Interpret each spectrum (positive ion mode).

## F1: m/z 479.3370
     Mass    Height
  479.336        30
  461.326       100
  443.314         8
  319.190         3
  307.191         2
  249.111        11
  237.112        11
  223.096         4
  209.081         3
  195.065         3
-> Ion C28H47O6+, likely [M+H]+ of C28H46O6; structure open. (p = 0.88). Elutes at 6.5 min.
Peak formulas, by exact mass: 223.096: C12H15O4+; 237.112: C13H17O4+; 249.111: C14H17O4+; 443.314: C28H43O4+ (loss of 2 H2O); 461.326: C28H45O5+ (loss of H2O); 479.336: C28H47O6+ precursor

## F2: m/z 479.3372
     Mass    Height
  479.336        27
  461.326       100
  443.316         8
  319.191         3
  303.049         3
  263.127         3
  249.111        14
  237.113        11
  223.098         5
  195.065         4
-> Ion C28H47O6+, likely [M+H]+ of C28H46O6; structure open. (p = 0.88). Elutes at 6.5 min.
Peak formulas, by exact mass: 223.098: C12H15O4+; 237.113: C13H17O4+; 443.316: C28H43O4+ (loss of 2 H2O); 461.326: C28H45O5+ (loss of H2O); 479.336: C28H47O6+ precursor

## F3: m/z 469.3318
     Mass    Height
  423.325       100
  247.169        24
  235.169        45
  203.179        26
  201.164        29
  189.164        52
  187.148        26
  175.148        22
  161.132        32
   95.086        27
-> Level 3: related to the [M+H-H2O]+ ion of 3-Hydroxy-11-ursen-28,13-olide, CC1CCC23CCC4(C)C5(C)CCC6C(C)(C)C(O)CCC6(C)C5C=CC4(OC2=O)C3C1C, with +O2 (+31.9898 Da). 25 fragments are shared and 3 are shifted. Ion formula C30H45O4+. The scaffold is a hypothesis. Elutes at 6.7 min.
Peak formulas, by exact mass: 95.086: C7H11+; 161.132: C12H17+; 175.148: C13H19+; 187.148: C14H19+; 189.164: C14H21+; 201.164: C15H21+; 203.179: C15H23+; 235.169: C15H23O2+; 247.169: C16H23O2+; 423.325: C29H43O2+ (loss of CH2O2)

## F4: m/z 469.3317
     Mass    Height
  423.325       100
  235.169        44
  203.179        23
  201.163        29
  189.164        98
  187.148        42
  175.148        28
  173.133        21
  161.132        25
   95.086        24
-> Ion C30H45O4+, likely [M+H]+ of C30H44O4; structure open. Likely class: Prenol lipids. (p = 0.84). Elutes at 6.8 min.
Peak formulas, by exact mass: 95.086: C7H11+; 161.132: C12H17+; 173.133: C13H17+; 175.148: C13H19+; 187.148: C14H19+; 189.164: C14H21+; 201.163: C15H21+; 203.179: C15H23+; 235.169: C15H23O2+; 423.325: C29H43O2+ (loss of CH2O2)

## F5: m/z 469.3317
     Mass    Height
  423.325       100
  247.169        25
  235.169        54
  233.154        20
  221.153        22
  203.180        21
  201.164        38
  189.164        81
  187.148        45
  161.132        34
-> The ion is C30H45O4+. Likely class: Prenol lipids. (p = 1.00). Elutes at 6.8 min.
Peak formulas, by exact mass: 161.132: C12H17+; 187.148: C14H19+; 189.164: C14H21+; 201.164: C15H21+; 203.180: C15H23+; 221.153: C14H21O2+; 233.154: C15H21O2+; 235.169: C15H23O2+; 247.169: C16H23O2+; 423.325: C29H43O2+ (loss of CH2O2)

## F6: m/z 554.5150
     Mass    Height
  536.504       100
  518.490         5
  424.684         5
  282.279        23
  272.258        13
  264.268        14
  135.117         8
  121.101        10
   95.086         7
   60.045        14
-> Ion C34H68NO4+, likely [M+H]+ of C34H67NO4; structure open. Likely class: Sphingolipids. (p = 0.94). Elutes at 7.2 min.
Peak formulas, by exact mass: 60.045: C2H6NO+; 95.086: C7H11+; 121.101: C9H13+; 135.117: C10H15+; 264.268: C18H34N+; 272.258: C16H34NO2+; 282.279: C18H36NO+; 536.504: C34H66NO3+ (loss of H2O)

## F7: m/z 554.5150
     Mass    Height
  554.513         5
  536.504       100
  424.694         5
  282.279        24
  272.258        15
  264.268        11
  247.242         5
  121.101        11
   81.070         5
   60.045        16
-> Ion C34H68NO4+, likely [M+H]+ of C34H67NO4; structure open. Likely class: Sphingolipids. (p = 0.96). Elutes at 7.3 min.
Peak formulas, by exact mass: 60.045: C2H6NO+; 81.070: C6H9+; 121.101: C9H13+; 247.242: C18H31+; 264.268: C18H34N+; 272.258: C16H34NO2+; 282.279: C18H36NO+; 536.504: C34H66NO3+ (loss of H2O); 554.513: C34H68NO4+ precursor

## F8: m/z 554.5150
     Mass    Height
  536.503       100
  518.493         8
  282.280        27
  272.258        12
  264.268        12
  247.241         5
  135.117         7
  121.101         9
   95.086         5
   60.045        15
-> Ion C34H68NO4+, likely [M+H]+ of C34H67NO4; structure open. Likely class: Sphingolipids. (p = 0.98). Elutes at 7.3 min.
Peak formulas, by exact mass: 60.045: C2H6NO+; 95.086: C7H11+; 121.101: C9H13+; 135.117: C10H15+; 264.268: C18H34N+; 272.258: C16H34NO2+; 282.280: C18H36NO+; 518.493: C34H64NO2+ (loss of 2 H2O); 536.503: C34H66NO3+ (loss of H2O)

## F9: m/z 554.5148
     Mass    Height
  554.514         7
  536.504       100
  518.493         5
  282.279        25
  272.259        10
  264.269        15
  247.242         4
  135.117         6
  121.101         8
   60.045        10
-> Ion C34H68NO4+, likely [M+H]+ of C34H67NO4; structure open. Likely class: Sphingolipids. (p = 0.98). Elutes at 7.3 min.
Peak formulas, by exact mass: 60.045: C2H6NO+; 121.101: C9H13+; 135.117: C10H15+; 247.242: C18H31+; 264.269: C18H34N+; 272.259: C16H34NO2+; 282.279: C18H36NO+; 518.493: C34H64NO2+ (loss of 2 H2O); 536.504: C34H66NO3+ (loss of H2O); 554.514: C34H68NO4+ precursor

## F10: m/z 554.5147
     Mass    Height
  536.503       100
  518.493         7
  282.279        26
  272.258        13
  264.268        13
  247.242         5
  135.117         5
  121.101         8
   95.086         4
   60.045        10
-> Ion C34H68NO4+, likely [M+H]+ of C34H67NO4; structure open. Likely class: Sphingolipids. (p = 0.98). Elutes at 7.3 min.
Peak formulas, by exact mass: 60.045: C2H6NO+; 95.086: C7H11+; 121.101: C9H13+; 135.117: C10H15+; 247.242: C18H31+; 264.268: C18H34N+; 272.258: C16H34NO2+; 282.279: C18H36NO+; 518.493: C34H64NO2+ (loss of 2 H2O); 536.503: C34H66NO3+ (loss of H2O)

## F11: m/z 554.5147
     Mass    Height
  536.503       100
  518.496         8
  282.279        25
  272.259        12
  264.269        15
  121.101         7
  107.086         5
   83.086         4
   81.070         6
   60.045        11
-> Ion C34H68NO4+, likely [M+H]+ of C34H67NO4; structure open. Likely class: Sphingolipids. (p = 0.98). Elutes at 7.3 min.
Peak formulas, by exact mass: 60.045: C2H6NO+; 81.070: C6H9+; 83.086: C6H11+; 107.086: C8H11+; 121.101: C9H13+; 264.269: C18H34N+; 272.259: C16H34NO2+; 282.279: C18H36NO+; 518.496: C34H64NO2+ (loss of 2 H2O); 536.503: C34H66NO3+ (loss of H2O)

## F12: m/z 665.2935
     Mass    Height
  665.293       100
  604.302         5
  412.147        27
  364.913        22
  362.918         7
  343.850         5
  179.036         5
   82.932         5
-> Unassigned. Elutes at 7.3 min.

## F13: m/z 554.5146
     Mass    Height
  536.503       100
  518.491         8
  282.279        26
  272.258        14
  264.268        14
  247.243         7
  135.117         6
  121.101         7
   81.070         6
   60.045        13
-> Ion C34H68NO4+, likely [M+H]+ of C34H67NO4; structure open. Likely class: Sphingolipids. (p = 0.98). Elutes at 7.3 min.
Peak formulas, by exact mass: 60.045: C2H6NO+; 81.070: C6H9+; 121.101: C9H13+; 135.117: C10H15+; 247.243: C18H31+; 264.268: C18H34N+; 272.258: C16H34NO2+; 282.279: C18H36NO+; 518.491: C34H64NO2+ (loss of 2 H2O); 536.503: C34H66NO3+ (loss of H2O)

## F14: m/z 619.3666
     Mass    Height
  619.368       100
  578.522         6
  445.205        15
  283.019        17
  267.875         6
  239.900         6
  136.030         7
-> Unknown. Elutes at 7.3 min.

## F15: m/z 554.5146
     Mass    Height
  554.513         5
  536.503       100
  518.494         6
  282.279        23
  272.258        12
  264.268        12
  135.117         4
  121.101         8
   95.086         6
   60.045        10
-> Ion C34H68NO4+, likely [M+H]+ of C34H67NO4; structure open. Likely class: Sphingolipids. (p = 0.98). Elutes at 7.3 min.
Peak formulas, by exact mass: 60.045: C2H6NO+; 95.086: C7H11+; 121.101: C9H13+; 135.117: C10H15+; 264.268: C18H34N+; 272.258: C16H34NO2+; 282.279: C18H36NO+; 518.494: C34H64NO2+ (loss of 2 H2O); 536.503: C34H66NO3+ (loss of H2O); 554.513: C34H68NO4+ precursor

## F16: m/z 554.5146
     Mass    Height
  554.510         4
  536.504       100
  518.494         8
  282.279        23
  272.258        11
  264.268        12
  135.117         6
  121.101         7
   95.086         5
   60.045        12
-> Ion C34H68NO4+, likely [M+H]+ of C34H67NO4; structure open. Likely class: Sphingolipids. (p = 0.98). Elutes at 7.4 min.
Peak formulas, by exact mass: 60.045: C2H6NO+; 95.086: C7H11+; 121.101: C9H13+; 135.117: C10H15+; 264.268: C18H34N+; 272.258: C16H34NO2+; 282.279: C18H36NO+; 518.494: C34H64NO2+ (loss of 2 H2O); 536.504: C34H66NO3+ (loss of H2O); 554.510: C34H68NO4+ precursor

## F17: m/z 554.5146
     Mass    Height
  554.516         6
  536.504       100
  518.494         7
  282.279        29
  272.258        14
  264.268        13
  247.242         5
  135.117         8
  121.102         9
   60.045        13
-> Ion C34H68NO4+, likely [M+H]+ of C34H67NO4; structure open. Likely class: Sphingolipids. (p = 0.98). Elutes at 7.4 min.
Peak formulas, by exact mass: 60.045: C2H6NO+; 121.102: C9H13+; 135.117: C10H15+; 247.242: C18H31+; 264.268: C18H34N+; 272.258: C16H34NO2+; 282.279: C18H36NO+; 518.494: C34H64NO2+ (loss of 2 H2O); 536.504: C34H66NO3+ (loss of H2O); 554.516: C34H68NO4+ precursor

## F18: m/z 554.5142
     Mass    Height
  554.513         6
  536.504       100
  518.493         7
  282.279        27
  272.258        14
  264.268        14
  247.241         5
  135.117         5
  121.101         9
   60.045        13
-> Ion C34H68NO4+, likely [M+H]+ of C34H67NO4; structure open. Likely class: Sphingolipids. (p = 0.98). Elutes at 7.4 min.
Peak formulas, by exact mass: 60.045: C2H6NO+; 121.101: C9H13+; 135.117: C10H15+; 247.241: C18H31+; 264.268: C18H34N+; 272.258: C16H34NO2+; 282.279: C18H36NO+; 518.493: C34H64NO2+ (loss of 2 H2O); 536.504: C34H66NO3+ (loss of H2O); 554.513: C34H68NO4+ precursor

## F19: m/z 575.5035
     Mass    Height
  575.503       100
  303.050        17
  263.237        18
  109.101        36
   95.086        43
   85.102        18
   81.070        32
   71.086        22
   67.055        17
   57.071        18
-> Ion C37H67O4+, likely [M+H-H2O]+ of C37H68O5; structure open. Likely class: Glycerolipids. (p = 0.91). Elutes at 7.4 min.
Peak formulas, by exact mass: 57.071: C4H9+; 67.055: C5H7+; 71.086: C5H11+; 81.070: C6H9+; 85.102: C6H13+; 95.086: C7H11+; 109.101: C8H13+; 263.237: C18H31O+; 575.503: C37H67O4+ precursor

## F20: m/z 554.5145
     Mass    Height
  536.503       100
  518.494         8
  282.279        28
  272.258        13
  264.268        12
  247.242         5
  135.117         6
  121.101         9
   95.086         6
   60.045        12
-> Ion C34H68NO4+, likely [M+H]+ of C34H67NO4; structure open. Likely class: Sphingolipids. (p = 0.98). Elutes at 7.4 min.
Peak formulas, by exact mass: 60.045: C2H6NO+; 95.086: C7H11+; 121.101: C9H13+; 135.117: C10H15+; 247.242: C18H31+; 264.268: C18H34N+; 272.258: C16H34NO2+; 282.279: C18H36NO+; 518.494: C34H64NO2+ (loss of 2 H2O); 536.503: C34H66NO3+ (loss of H2O)

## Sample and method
Species: Vaccinium angustifolium
MS platform: Orbitrap Fusion
Study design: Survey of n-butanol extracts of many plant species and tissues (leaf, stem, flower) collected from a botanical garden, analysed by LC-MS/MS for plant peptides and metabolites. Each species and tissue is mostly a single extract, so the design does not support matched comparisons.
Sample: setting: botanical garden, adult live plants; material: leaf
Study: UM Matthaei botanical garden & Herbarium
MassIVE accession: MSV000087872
